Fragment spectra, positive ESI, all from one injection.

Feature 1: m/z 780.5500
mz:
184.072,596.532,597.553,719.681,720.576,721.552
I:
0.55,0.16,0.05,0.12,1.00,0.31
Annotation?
Level 3: PC 36:5 | C44H78NO8P | [M+H]+. Sum composition; the individual chains are not resolved. tR 1064 s.
Peaks: 721.552 C43H78O6P+ (loss of CHNO2) | 184.072 C5H15NO4P+

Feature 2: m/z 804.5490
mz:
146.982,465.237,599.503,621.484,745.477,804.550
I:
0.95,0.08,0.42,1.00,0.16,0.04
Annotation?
C44H80NNaO8P+; most likely C44H80NO8P as [M+Na]+. No structure assigned. Likely class: Glycerophospholipids. Estimated probability 0.94. tR 1066 s.
Peaks: 804.550 C44H80NNaO8P+ precursor | 745.477 C41H71NaO8P+ (loss of C3H9N) | 146.982 C2H5NaO4P+

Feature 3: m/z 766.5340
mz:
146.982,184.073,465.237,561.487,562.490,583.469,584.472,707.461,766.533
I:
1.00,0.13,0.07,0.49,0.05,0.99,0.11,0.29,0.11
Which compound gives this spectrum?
C41H78NNaO8P+; most likely C41H78NO8P as [M+Na]+. No structure assigned. Likely class: Glycerophospholipids. Estimated probability 0.99. tR 1078 s.
Peaks: 766.533 C41H78NNaO8P+ precursor | 707.461 C38H69NaO8P+ (loss of C3H9N) | 465.237 C23H39NaO6P+ | 146.982 C2H5NaO4P+

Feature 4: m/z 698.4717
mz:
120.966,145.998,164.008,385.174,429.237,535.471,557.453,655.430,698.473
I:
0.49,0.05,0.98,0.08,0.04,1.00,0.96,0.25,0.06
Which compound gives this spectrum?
C36H70NNaO8P+; most likely C36H70NO8P as [M+Na]+. No structure assigned. Likely class: Glycerophospholipids. Estimated probability 0.99. tR 1085 s.
Peaks: 698.473 C36H70NNaO8P+ precursor | 655.430 C34H65NaO8P+ (loss of C2H5N) | 557.453 C34H62NaO4+ | 429.237 C20H39NaO6P+ | 385.174 C17H31NaO6P+ | 164.008 C2H8NNaO4P+ | 145.998 C2H6NNaO3P+

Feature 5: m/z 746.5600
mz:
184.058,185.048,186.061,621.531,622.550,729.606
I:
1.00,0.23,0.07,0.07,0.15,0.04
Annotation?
No confident match or formula. tR 1087 s.

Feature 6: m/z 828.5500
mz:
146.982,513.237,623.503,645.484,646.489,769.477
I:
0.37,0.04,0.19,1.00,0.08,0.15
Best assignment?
C46H80NNaO8P+; most likely C46H80NO8P as [M+Na]+. No structure assigned. Likely class: Glycerophospholipids. Estimated probability 0.98. tR 1094 s.
Peaks: 769.477 C43H71NaO8P+ (loss of C3H9N) | 513.237 C27H39NaO6P+ | 146.982 C2H5NaO4P+

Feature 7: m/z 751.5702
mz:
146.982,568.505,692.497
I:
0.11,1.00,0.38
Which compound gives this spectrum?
[M+Na]+ of SM 36:2;O2, C41H81N2O6P. Estimated probability 1.00. tR 1120 s.
Peaks: 692.497 C38H72NNaO6P+ (loss of C3H9N) | 146.982 C2H5NaO4P+

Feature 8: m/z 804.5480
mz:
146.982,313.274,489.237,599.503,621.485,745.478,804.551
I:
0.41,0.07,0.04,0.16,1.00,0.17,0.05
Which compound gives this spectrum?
C44H80NNaO8P+; most likely C44H80NO8P as [M+Na]+. No structure assigned. Likely class: Glycerophospholipids. Estimated probability 0.95. tR 1131 s.
Peaks: 804.551 C44H80NNaO8P+ precursor | 745.478 C41H71NaO8P+ (loss of C3H9N) | 599.503 C39H67O4+ | 489.237 C25H39NaO6P+ | 313.274 C19H37O3+ | 146.982 C2H5NaO4P+

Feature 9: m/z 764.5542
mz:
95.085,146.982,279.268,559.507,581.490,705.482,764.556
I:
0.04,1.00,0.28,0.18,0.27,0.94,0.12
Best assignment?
C42H80NNaO7P+; most likely C42H80NO7P as [M+Na]+. No structure assigned. Likely class: Glycerophospholipids. Estimated probability 0.98. tR 1201 s.
Peaks: 764.556 C42H80NNaO7P+ precursor | 705.482 C39H71NaO7P+ (loss of C3H9N) | 279.268 C19H35O+ | 146.982 C2H5NaO4P+ | 95.085 C7H11+

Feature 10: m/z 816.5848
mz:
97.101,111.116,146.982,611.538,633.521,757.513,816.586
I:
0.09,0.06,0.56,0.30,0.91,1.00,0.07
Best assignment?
C46H84NNaO7P+; most likely C46H84NO7P as [M+Na]+. No structure assigned. Likely class: Glycerophospholipids. Estimated probability 0.95. tR 1209 s.
Peaks: 816.586 C46H84NNaO7P+ precursor | 757.513 C43H75NaO7P+ (loss of C3H9N) | 146.982 C2H5NaO4P+ | 111.116 C8H15+ | 97.101 C7H13+

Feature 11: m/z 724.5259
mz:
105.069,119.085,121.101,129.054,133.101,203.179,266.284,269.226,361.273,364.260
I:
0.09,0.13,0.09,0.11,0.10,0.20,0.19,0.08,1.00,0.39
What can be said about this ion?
Composition C41H75NO7P+; not identified further. Likely class: Glycerophospholipids. Estimated probability 1.00. tR 1217 s.
Peaks: 364.260 C18H39NO4P+ | 361.273 C23H37O3+ | 269.226 C20H29+ | 266.284 C18H36N+ | 203.179 C15H23+ | 133.101 C10H13+ | 129.054 C6H9O3+ | 121.101 C9H13+ | 119.085 C9H11+ | 105.069 C8H9+

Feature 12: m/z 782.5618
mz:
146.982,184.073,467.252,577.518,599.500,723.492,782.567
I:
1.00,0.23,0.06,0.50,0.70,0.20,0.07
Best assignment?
[M+Na]+ of PC 34:1, C42H82NO8P. Estimated probability 0.97. tR 1224 s.
Peaks: 782.567 C42H82NNaO8P+ precursor | 723.492 C39H73NaO8P+ (loss of C3H9N) | 577.518 C37H69O4+ | 467.252 C23H41NaO6P+ | 146.982 C2H5NaO4P+

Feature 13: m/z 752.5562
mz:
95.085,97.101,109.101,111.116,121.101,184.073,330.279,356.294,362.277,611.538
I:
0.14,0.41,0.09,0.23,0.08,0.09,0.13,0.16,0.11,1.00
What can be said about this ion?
Composition C43H79NO7P+; not identified further. Likely class: Glycerophospholipids. Estimated probability 0.99. tR 1237 s.
Peaks: 611.538 C41H71O3+ | 356.294 C24H38NO+ | 330.279 C22H36NO+ | 184.073 C5H15NO4P+ | 121.101 C9H13+ | 111.116 C8H15+ | 109.101 C8H13+ | 97.101 C7H13+ | 95.085 C7H11+

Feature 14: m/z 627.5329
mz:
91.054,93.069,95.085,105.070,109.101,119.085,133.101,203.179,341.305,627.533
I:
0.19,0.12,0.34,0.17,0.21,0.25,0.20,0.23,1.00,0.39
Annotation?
C41H71O4+; most likely C41H72O5 as [M+H-H2O]+. No structure assigned. Likely class: Glycerolipids. Estimated probability 0.95. tR 1268 s.
Peaks: 627.533 C41H71O4+ precursor | 341.305 C21H41O3+ | 203.179 C15H23+ | 133.101 C10H13+ | 119.085 C9H11+ | 109.101 C8H13+ | 105.070 C8H9+ | 95.085 C7H11+ | 93.069 C7H9+ | 91.054 C7H7+

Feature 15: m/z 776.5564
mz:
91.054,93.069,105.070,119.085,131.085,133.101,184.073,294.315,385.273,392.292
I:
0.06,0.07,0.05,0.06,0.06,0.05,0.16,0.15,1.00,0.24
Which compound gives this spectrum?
Composition C45H79NO7P+; not identified further. Likely class: Glycerophospholipids. Estimated probability 1.00. tR 1291 s.
Peaks: 392.292 C20H43NO4P+ | 385.273 C25H37O3+ | 294.315 C20H40N+ | 184.073 C5H15NO4P+ | 133.101 C10H13+ | 131.085 C10H11+ | 119.085 C9H11+ | 105.070 C8H9+ | 93.069 C7H9+ | 91.054 C7H7+

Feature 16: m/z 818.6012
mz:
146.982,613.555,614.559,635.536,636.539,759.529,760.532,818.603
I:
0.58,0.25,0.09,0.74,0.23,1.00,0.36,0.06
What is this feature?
C46H86NNaO7P+; most likely C46H86NO7P as [M+Na]+. No structure assigned. Likely class: Glycerophospholipids. Estimated probability 0.97. tR 1304 s.
Peaks: 818.603 C46H86NNaO7P+ precursor | 759.529 C43H77NaO7P+ (loss of C3H9N) | 146.982 C2H5NaO4P+

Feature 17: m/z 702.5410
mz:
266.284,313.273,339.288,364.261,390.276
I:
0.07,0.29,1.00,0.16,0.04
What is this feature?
C39H77NO7P+; most likely C39H76NO7P as [M+H]+. No structure assigned. Likely class: Glycerophospholipids. Estimated probability 0.98. tR 1307 s.
Peaks: 390.276 C20H41NO4P+ | 364.261 C18H39NO4P+ | 339.288 C21H39O3+ | 313.273 C19H37O3+ | 266.284 C18H36N+

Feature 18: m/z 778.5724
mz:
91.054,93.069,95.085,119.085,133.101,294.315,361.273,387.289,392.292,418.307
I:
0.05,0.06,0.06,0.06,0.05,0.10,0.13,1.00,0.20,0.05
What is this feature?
Composition C45H81NO7P+; not identified further. Likely class: Glycerophospholipids. Estimated probability 1.00. tR 1318 s.
Peaks: 418.307 C22H45NO4P+ | 392.292 C20H43NO4P+ | 387.289 C25H39O3+ | 361.273 C23H37O3+ | 294.315 C20H40N+ | 133.101 C10H13+ | 119.085 C9H11+ | 95.085 C7H11+ | 93.069 C7H9+ | 91.054 C7H7+

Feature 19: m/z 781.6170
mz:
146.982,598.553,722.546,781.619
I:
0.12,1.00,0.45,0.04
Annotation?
C43H87N2NaO6P+; most likely C43H87N2O6P as [M+Na]+. No structure assigned. Likely class: Sphingolipids. Estimated probability 0.95. tR 1327 s.
Peaks: 781.619 C43H87N2NaO6P+ precursor | 722.546 C40H78NNaO6P+ (loss of C3H9N) | 146.982 C2H5NaO4P+

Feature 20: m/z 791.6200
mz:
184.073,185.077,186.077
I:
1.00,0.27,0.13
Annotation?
No annotation. tR 1328 s.

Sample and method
Organism or sample type: Homo sapiens
Instrument: LTQ Velos ETD
Material: blood plasma
Clinical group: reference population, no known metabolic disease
Method: LC-MS/MS lipidomics positive mode
Dataset: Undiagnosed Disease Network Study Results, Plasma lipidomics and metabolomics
